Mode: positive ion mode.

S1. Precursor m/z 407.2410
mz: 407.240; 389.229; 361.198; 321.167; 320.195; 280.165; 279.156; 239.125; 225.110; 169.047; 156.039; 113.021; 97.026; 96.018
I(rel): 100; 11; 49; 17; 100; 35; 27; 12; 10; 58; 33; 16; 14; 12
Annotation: Ion C21H36NaO6+, likely [M+Na]+ of C21H36O6; structure open. Another ion of the same compound would help confirm this. (p = 0.91). Retention time: 4.0 min.

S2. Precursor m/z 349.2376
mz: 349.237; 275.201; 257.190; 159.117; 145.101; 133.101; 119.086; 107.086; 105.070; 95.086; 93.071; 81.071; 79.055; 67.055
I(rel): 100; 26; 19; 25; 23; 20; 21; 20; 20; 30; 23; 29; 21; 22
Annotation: Peaks explained: 275.201 C18H27O2+, 159.117 C12H15+, 145.101 C11H13+, 95.086 C7H11+, 93.071 C7H9+, 81.071 C6H9+. The ion is C21H33O4+. (p = 0.99). Retention time: 4.0 min.

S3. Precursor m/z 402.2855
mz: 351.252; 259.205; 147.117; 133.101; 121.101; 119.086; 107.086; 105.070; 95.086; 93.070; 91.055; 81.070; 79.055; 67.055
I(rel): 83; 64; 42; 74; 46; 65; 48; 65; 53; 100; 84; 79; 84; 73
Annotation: Main product ions: 93.070 C7H9+, 91.055 C7H7+, 81.070 C6H9+, 79.055 C6H7+. Ion C21H40NO6+, likely [M+NH4]+ of C21H36O6; structure open. (p = 0.98). Retention time: 4.0 min.

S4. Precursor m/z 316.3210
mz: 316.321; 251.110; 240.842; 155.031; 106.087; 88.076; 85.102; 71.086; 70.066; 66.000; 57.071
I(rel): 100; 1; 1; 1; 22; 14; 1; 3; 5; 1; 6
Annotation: Peaks explained: 85.102 C6H13+, 71.086 C5H11+, 57.071 C4H9+. The ion is C19H42NO2+. (p = 1.00). Retention time: 4.0 min.

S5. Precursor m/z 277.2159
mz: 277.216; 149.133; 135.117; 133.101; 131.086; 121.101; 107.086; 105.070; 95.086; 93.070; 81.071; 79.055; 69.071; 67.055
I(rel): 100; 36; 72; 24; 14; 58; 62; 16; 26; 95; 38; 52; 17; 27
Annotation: Main product ions: 135.117 C10H15+, 121.101 C9H13+, 107.086 C8H11+, 93.070 C7H9+, 81.071 C6H9+, 79.055 C6H7+. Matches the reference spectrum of FA 18:3;O: C18H30O3, ion [M+H-H2O]+. (fatty acid). Retention time: 4.1 min.

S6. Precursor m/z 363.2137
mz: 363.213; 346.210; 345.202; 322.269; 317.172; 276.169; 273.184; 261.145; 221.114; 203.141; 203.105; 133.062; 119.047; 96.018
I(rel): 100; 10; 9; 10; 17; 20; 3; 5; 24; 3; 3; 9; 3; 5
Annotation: Ion C19H32NaO5+, likely [M+Na]+ of C19H32O5; structure open. (p = 0.92). Retention time: 4.2 min.

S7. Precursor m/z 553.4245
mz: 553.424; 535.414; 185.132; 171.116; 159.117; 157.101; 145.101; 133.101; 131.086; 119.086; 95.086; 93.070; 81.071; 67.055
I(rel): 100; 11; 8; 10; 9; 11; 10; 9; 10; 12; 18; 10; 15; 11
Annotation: Peaks explained: 119.086 C9H11+, 95.086 C7H11+, 81.071 C6H9+, 67.055 C5H7+. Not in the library, but it fragments like Panaxatriol (CC1(C)CCCC(C)(C2CCC3(C)C2C(O)CC2C4(C)CCC(O)C(C)(C)C4C(O)CC23C)O1) offset by +76.0313 = +C6H4. So [M+H]+ of C36H56O4. The scaffold is a hypothesis. Retention time: 4.2 min.

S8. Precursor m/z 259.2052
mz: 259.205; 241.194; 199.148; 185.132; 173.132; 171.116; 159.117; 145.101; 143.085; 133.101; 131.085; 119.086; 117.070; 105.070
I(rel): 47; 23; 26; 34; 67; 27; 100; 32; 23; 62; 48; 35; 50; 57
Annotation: The ion is C18H27O+. Likely class: Fatty Acyls. (p = 1.00). Retention time: 4.2 min.

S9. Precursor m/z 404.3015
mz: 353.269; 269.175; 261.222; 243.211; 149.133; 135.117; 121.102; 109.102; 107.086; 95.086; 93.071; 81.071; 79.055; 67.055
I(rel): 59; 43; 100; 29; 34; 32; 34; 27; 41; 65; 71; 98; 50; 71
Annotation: Fragments: 261.222 C18H29O+, 81.071 C6H9+. Ion C21H42NO6+, likely [M+NH4]+ of C21H38O6; structure open. (p = 0.98). Retention time: 4.3 min.

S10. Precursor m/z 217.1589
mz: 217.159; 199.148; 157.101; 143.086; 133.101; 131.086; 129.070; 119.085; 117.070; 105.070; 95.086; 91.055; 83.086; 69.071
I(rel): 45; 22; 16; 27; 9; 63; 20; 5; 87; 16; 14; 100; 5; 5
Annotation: Fragment formulas: 143.086 C11H11+, 131.086 C10H11+, 117.070 C9H9+, 91.055 C7H7+. The ion is C15H21O+. (p = 1.00). Retention time: 4.3 min.

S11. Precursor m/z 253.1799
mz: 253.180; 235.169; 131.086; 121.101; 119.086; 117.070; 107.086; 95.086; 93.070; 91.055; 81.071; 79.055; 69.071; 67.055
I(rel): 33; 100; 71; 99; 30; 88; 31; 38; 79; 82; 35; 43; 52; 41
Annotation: Fragment formulas: 235.169 C15H23O2+, 121.101 C9H13+, 117.070 C9H9+. The ion is C15H25O3+. (p = 1.00). Retention time: 4.3 min.

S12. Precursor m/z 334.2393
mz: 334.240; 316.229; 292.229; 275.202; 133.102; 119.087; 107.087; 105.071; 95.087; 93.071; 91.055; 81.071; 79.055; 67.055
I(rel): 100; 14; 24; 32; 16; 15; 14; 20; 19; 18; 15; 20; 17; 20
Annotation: Ion formula probably C20H32NO3+. (p = 0.80). Retention time: 4.3 min.

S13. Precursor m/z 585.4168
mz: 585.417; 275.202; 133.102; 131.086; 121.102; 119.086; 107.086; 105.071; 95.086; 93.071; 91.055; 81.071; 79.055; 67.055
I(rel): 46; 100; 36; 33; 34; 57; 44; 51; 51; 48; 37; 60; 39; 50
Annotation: Level 3: related to the [M+H-H2O]+ ion of alisol A 24-acetate, CC(=O)OC(C(O)CC(C)C1=C2CC(O)C3C4(C)CCC(=O)C(C)(C)C4CCC3(C)C2(C)CC1)C(C)(C)O, with +C4H6O (+70.0419 Da). Ion formula C36H57O6+. Treat the relationship as a lead only. Retention time: 4.3 min.

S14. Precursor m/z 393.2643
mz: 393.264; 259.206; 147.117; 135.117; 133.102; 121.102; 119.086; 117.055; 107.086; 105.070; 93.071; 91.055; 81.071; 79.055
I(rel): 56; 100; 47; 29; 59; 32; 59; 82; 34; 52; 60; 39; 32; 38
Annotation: Fragments: 259.206 C18H27O+, 117.055 C5H9O3+, 93.071 C7H9+. The ion is C23H37O5+. (p = 1.00). Retention time: 4.4 min.

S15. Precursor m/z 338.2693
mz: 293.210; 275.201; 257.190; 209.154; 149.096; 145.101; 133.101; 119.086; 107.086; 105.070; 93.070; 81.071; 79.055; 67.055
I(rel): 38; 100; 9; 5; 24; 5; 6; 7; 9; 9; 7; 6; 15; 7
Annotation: The ion is C20H36NO3+. (p = 0.99). Retention time: 4.4 min.

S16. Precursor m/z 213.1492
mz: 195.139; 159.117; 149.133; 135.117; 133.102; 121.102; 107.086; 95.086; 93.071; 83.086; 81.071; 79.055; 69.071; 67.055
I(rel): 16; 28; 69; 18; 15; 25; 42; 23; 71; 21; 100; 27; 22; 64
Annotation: Fragment formulas: 149.133 C11H17+, 93.071 C7H9+, 81.071 C6H9+, 67.055 C5H7+. The ion is C12H21O3+. (p = 1.00). Retention time: 4.6 min.
Chance of each structure for C12H22O4 [M+H-H2O]+: Dodecanedioic acid, O=C(O)CCCCCCCCCCC(=O)O, p=0.13; not listed, p=0.87

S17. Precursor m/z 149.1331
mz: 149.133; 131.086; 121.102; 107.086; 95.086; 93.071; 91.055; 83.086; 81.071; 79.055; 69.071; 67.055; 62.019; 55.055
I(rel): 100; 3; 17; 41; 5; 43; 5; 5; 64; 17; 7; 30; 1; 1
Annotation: The ion is C11H17+. (p = 1.00). Retention time: 4.6 min.

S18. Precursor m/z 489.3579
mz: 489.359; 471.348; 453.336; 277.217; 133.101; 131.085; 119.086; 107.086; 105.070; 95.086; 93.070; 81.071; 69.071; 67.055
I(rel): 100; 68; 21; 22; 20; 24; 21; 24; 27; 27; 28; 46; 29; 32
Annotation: Fragment formulas: 471.348 C30H47O4+, 95.086 C7H11+, 93.070 C7H9+, 81.071 C6H9+, 69.071 C5H9+, 67.055 C5H7+. The ion is C30H49O5+. (p = 0.99). Retention time: 4.6 min.

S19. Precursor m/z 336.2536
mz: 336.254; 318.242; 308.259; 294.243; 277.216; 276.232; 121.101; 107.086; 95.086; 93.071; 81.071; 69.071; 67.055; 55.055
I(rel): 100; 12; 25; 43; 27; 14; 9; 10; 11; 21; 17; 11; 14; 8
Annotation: The ion is C20H34NO3+. (p = 1.00). Retention time: 4.6 min.

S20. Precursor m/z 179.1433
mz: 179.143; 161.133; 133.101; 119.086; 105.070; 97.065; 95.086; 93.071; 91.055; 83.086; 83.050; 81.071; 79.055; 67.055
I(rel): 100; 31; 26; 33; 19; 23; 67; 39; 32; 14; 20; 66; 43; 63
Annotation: The ion is C12H19O+. (p = 1.00). Retention time: 4.7 min.

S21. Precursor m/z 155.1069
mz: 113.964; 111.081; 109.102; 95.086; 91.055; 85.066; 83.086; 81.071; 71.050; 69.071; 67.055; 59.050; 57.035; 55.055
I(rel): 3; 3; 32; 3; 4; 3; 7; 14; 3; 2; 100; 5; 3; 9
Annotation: Assigned ions: 109.102 C8H13+, 67.055 C5H7+. Ion C9H15O2+, likely [M+H]+ of C9H14O2; structure open. (p = 0.78). Retention time: 4.7 min.
Chance of each structure for C9H14O2 [M+H]+: 5-pent-1-enyloxolan-2-one, CCCC=CC1CCC(=O)O1, p=0.13; not listed, p=0.87

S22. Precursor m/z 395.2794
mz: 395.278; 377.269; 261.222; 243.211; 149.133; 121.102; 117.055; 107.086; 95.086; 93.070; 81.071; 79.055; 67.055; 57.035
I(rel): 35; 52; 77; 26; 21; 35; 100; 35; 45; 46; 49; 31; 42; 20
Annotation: Main product ions: 377.269 C23H37O4+, 261.222 C18H29O+, 117.055 C5H9O3+, 95.086 C7H11+, 93.070 C7H9+, 81.071 C6H9+. The ion is C23H39O5+. Likely class: Glycerolipids. (p = 0.98). Retention time: 4.7 min.

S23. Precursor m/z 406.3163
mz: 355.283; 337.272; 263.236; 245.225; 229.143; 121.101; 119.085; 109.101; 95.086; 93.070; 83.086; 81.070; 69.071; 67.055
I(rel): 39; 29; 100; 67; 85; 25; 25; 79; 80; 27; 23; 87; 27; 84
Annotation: Main product ions: 263.236 C18H31O+, 81.070 C6H9+, 67.055 C5H7+. Ion C21H44NO6+, likely [M+NH4]+ of C21H40O6; structure open. (p = 0.94). Retention time: 4.7 min.

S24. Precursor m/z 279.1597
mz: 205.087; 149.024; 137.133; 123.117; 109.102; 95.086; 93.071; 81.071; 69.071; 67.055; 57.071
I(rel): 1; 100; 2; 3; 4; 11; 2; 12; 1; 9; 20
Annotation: Main product ions: 149.024 C8H5O3+, 81.071 C6H9+, 57.071 C4H9+. Tentative: Dibutyl phthalate (C16H22O4, [M+H]+), CCCCOC(=O)c1ccccc1C(=O)OCCCC, or a close isomer. (Benzenoids > Benzene and substituted derivatives). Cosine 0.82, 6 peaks. Retention time: 4.8 min.

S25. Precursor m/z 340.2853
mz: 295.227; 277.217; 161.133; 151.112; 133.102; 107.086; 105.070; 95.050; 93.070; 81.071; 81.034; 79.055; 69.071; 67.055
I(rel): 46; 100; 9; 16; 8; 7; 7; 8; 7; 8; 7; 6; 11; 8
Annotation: Main product ions: 295.227 C18H31O3+, 277.217 C18H29O2+, 151.112 C10H15O+, 69.071 C5H9+. Ion C20H38NO3+, likely [M+NH4]+ of C20H34O3; structure open. (p = 0.93). Retention time: 4.8 min.

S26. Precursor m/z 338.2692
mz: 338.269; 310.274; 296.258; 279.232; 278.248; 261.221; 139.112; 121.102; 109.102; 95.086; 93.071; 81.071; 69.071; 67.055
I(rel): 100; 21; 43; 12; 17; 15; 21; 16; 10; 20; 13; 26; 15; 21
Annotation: The ion is C20H36NO3+. (p = 0.99). Retention time: 5.0 min.

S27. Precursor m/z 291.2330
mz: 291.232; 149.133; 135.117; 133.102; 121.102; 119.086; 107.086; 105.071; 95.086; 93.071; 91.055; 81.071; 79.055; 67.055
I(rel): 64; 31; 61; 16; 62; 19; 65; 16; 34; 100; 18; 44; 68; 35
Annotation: Fragment formulas: 135.117 C10H15+, 121.102 C9H13+, 107.086 C8H11+, 93.071 C7H9+, 81.071 C6H9+, 79.055 C6H7+. The ion is C19H31O2+. Likely class: Fatty Acyls. (p = 1.00). Retention time: 5.0 min.

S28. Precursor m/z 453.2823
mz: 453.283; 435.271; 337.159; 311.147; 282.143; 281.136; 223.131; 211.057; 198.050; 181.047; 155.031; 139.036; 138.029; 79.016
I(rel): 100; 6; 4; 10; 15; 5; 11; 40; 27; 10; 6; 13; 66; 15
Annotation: Main product ions: 311.147 C14H24NaO6+, 223.131 C11H20NaO3+, 211.057 C8H12NaO5+, 181.047 C7H10NaO4+, 139.036 C5H8NaO3+, 79.016 C3H4NaO+. Ion C23H42NaO7+, likely [M+Na]+ of C23H42O7; structure open. (p = 0.91). Retention time: 5.1 min.

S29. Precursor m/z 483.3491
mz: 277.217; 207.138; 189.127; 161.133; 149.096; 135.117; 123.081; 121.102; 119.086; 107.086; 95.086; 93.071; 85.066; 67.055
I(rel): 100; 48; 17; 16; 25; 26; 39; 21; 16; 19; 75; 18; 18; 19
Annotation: Fragments: 277.217 C18H29O2+, 207.138 C13H19O2+, 95.086 C7H11+. The ion is C31H47O4+. (p = 0.92). Retention time: 5.3 min.

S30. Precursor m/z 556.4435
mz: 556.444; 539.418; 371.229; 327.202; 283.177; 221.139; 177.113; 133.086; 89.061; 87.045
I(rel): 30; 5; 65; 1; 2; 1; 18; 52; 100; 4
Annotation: Fragment formulas: 371.229 C16H35O9+, 133.086 C6H13O3+, 89.061 C4H9O2+. Ion C28H62NO9+, likely [M+NH4]+ of C28H58O9; structure open. Likely class: Organooxygen compounds. (p = 0.99). Retention time: 5.3 min.
Chance of each structure for C28H58O9 [M+NH4]+: Octaethylene glycol monododecyl ether, CCCCCCCCCCCCOCCOCCOCCOCCOCCOCCOCCOCCO, p=0.55; not listed, p=0.45

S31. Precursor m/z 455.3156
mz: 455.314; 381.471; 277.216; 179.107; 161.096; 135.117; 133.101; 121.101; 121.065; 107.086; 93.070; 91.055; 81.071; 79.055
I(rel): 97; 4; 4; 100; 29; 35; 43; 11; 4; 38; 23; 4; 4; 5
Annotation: Main product ions: 179.107 C11H15O2+, 133.101 C10H13+. The ion is C29H43O4+. (p = 0.97). Retention time: 5.4 min.

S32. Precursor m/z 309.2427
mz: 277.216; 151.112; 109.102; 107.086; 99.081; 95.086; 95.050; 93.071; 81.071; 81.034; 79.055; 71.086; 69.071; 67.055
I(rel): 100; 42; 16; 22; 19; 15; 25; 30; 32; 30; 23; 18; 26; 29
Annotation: The ion is C19H33O3+. Likely class: Fatty Acyls. (p = 1.00). Retention time: 5.5 min.

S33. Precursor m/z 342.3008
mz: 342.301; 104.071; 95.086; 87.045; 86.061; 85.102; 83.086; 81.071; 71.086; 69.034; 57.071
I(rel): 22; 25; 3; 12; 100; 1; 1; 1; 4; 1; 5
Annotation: Neutral formula C20H39NO3 ([M+H]+); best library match GABA-C16:0, SMILES CCCCCCCCCCCCCCCC(=O)NCCCC(=O)O. The isomer N-Stearoylglycine fits about as well. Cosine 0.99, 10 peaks. Retention time: 5.6 min.

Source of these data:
Sample origin: Alocasia macrorrhizos
Instrument: Q Exactive
Method: Q Exactive, reverse phase C18, ESI positive
Extract: ethyl acetate (100%)
Material: leaves
Dataset: sdiv ecometabolomics toydataset
Tags: ecometabolomics
Accession: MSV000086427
